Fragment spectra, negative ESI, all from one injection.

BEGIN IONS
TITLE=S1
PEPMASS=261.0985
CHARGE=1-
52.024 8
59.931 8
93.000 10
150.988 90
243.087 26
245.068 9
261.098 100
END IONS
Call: Ion C11H17O7-; neutral C11H18O7, RDBE 3; structure open. Elutes at 0.5 min.
Peak formulas, by exact mass: 150.988 C3H3O7- | 243.087 C11H15O6- | 245.068 C10H13O7- | 261.098 C11H17O7- precursor

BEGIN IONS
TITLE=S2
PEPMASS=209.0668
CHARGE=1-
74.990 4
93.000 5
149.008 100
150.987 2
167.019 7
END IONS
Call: C6H8F3N4O- fits the precursor and fragments; [M-H]- of C6H9F3N4O. Structure not assigned. Elutes at 2.5 min.

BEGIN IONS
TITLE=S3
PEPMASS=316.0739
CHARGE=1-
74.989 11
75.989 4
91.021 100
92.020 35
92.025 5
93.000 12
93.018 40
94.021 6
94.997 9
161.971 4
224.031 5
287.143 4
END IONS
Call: Level 4: C16H13F2N3S | [M-H]-. Elutes at 2.8 min.
Peak formulas, by exact mass: 93.018 C3H6FS- | 94.997 C5H3S-

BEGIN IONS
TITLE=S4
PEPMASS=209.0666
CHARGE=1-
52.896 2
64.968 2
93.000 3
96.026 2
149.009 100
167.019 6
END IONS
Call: The ion is best explained as C6H8F3N4O-. Elutes at 3.0 min.

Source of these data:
Organism or sample type: Homo sapiens
Mass spectrometer: Thermo Scientific Q Exactive Orbitrap
Run details: clinical group: secondary progressive multiple sclerosis; time: 1 month after transplantation; treatment: intracerebroventricular transplantation of allogeneic neural stem cells; method: lipidomics negative mode; material: cerebrospinal fluid; time group: FU1
Project: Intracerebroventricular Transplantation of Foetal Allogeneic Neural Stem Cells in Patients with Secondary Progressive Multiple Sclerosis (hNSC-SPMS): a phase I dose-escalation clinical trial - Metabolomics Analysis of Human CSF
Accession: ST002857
